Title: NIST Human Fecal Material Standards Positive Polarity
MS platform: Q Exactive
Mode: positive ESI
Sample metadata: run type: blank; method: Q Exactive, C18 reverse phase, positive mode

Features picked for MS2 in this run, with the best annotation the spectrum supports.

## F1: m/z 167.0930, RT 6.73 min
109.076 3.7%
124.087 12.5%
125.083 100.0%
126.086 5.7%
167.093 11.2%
Ion formula C7H11N4O+; adduct and structure open.
Peak formulas, by exact mass: 124.087 C6H10N3+ loss of HNCO | 125.083 C5H9N4+ loss of C2H2O | 167.093 C7H11N4O+ (precursor)

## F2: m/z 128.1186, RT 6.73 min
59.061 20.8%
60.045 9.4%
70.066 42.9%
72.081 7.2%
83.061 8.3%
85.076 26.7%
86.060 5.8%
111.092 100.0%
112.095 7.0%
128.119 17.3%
Ion formula C6H14N3+; adduct and structure open.
Peak formulas, by exact mass: 59.061 C2H7N2+ loss of C4H7N | 70.066 C4H8N+ loss of C2H6N2 | 72.081 C4H10N+ loss of C2H4N2 | 83.061 C4H7N2+ loss of C2H7N | 85.076 C4H9N2+ loss of C2H5N | 111.092 C6H11N2+ loss of NH3 | 128.119 C6H14N3+ (precursor)
Candidates for C6H13N3 [M+H]+, with the chance of each: 2-(2-methyl-4,5-dihydroimidazol-1-yl)ethanamine, CC1=NCCN1CCN: 10% | not listed: 90%

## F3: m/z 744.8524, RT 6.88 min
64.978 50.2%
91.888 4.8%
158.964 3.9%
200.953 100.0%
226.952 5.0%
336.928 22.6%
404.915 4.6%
No confident match or formula.

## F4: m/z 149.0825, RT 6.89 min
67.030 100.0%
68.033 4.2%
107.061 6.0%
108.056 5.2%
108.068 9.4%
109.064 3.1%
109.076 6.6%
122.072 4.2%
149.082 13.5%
Ion formula C7H9N4+; adduct and structure open.
Peak formulas, by exact mass: 67.030 C3H3N2+ loss of C4H6N2 | 107.061 C6H7N2+ loss of CH2N2 | 108.056 C5H6N3+ loss of C2H3N | 109.076 C6H9N2+ loss of CN2 | 122.072 C6H8N3+ loss of HCN | 149.082 C7H9N4+ (precursor)

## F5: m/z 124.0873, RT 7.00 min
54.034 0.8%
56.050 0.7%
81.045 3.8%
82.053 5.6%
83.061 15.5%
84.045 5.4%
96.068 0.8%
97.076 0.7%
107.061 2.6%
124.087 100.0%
Ion formula C6H10N3+; adduct and structure open.
Peak formulas, by exact mass: 54.034 C3H4N+ loss of C3H6N2 | 56.050 C3H6N+ loss of C3H4N2 | 81.045 C4H5N2+ loss of C2H5N | 83.061 C4H7N2+ loss of C2H3N | 97.076 C5H9N2+ loss of HCN | 107.061 C6H7N2+ loss of NH3 | 124.087 C6H10N3+ (precursor)

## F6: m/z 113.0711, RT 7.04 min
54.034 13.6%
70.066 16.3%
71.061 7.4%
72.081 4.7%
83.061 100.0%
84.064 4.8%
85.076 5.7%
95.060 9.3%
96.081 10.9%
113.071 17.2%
Likely formula C5H8N2O ([M+H]+, ion C5H9N2O+).
Peak formulas, by exact mass: 54.034 C3H4N+ loss of C2H5NO | 70.066 C4H8N+ loss of HNCO | 71.061 C3H7N2+ loss of C2H2O | 83.061 C4H7N2+ loss of CH2O | 85.076 C4H9N2+ loss of CO | 95.060 C5H7N2+ loss of H2O | 113.071 C5H9N2O+ (precursor)

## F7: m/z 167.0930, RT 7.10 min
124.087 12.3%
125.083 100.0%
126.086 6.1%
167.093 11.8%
Ion formula C7H11N4O+; adduct and structure open.
Peak formulas, by exact mass: 124.087 C6H10N3+ loss of HNCO | 125.083 C5H9N4+ loss of C2H2O | 167.093 C7H11N4O+ (precursor)

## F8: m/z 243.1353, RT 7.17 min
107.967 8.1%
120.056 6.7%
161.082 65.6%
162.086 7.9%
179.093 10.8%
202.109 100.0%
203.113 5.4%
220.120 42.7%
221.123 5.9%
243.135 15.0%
Ion formula C12H15N6+; adduct and structure open. This ion alone may not settle the call.
Peak formulas, by exact mass: 120.056 C6H6N3+ loss of C6H9N3 | 161.082 C8H9N4+ loss of C4H6N2 | 202.109 C10H12N5+ loss of C2H3N | 243.135 C12H15N6+ (precursor)

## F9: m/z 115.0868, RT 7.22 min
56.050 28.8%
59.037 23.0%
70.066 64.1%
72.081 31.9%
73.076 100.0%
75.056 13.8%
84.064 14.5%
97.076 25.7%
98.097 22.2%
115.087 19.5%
Likely formula C5H10N2O ([M+H]+, ion C5H11N2O+).
Peak formulas, by exact mass: 56.050 C3H6N+ loss of C2H5NO | 70.066 C4H8N+ loss of CH3NO | 72.081 C4H10N+ loss of HNCO | 73.076 C3H9N2+ loss of C2H2O | 75.056 C2H7N2O+ loss of C3H4 | 97.076 C5H9N2+ loss of H2O | 115.087 C5H11N2O+ (precursor)

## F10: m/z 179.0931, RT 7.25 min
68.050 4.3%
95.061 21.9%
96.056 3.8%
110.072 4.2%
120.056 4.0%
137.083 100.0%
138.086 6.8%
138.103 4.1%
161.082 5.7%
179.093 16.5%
Ion formula C8H11N4O+; adduct and structure open.
Peak formulas, by exact mass: 68.050 C4H6N+ loss of C4H5N3O | 95.061 C5H7N2+ loss of C3H4N2O | 110.072 C5H8N3+ loss of C3H3NO | 120.056 C6H6N3+ loss of C2H5NO | 137.083 C6H9N4+ loss of C2H2O | 161.082 C8H9N4+ loss of H2O | 179.093 C8H11N4O+ (precursor)

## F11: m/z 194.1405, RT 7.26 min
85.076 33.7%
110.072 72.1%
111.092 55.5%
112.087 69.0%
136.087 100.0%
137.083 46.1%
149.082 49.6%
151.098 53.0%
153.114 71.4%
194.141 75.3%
Ion formula probably C9H16N5+.
Peak formulas, by exact mass: 85.076 C4H9N2+ loss of C5H7N3 | 110.072 C5H8N3+ loss of C4H8N2 | 111.092 C6H11N2+ loss of C3H5N3 | 112.087 C5H10N3+ loss of C4H6N2 | 136.087 C7H10N3+ loss of C2H6N2 | 137.083 C6H9N4+ loss of C3H7N | 149.082 C7H9N4+ loss of C2H7N | 151.098 C7H11N4+ loss of C2H5N | 153.114 C7H13N4+ loss of C2H3N | 194.141 C9H16N5+ (precursor)

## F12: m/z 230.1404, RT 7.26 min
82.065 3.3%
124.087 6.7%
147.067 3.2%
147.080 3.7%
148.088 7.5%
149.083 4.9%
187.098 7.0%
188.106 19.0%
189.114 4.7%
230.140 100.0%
Ion formula probably C12H16N5+.
Peak formulas, by exact mass: 82.065 C5H8N+ loss of C7H8N4 | 124.087 C6H10N3+ loss of C6H6N2 | 147.067 C7H7N4+ loss of C5H9N | 147.080 C8H9N3+• | 148.088 C8H10N3+ loss of C4H6N2 | 149.083 C7H9N4+ loss of C5H7N | 187.098 C10H11N4+ loss of C2H5N | 188.106 C10H12N4+• | 189.114 C10H13N4+ loss of C2H3N | 230.140 C12H16N5+ (precursor)
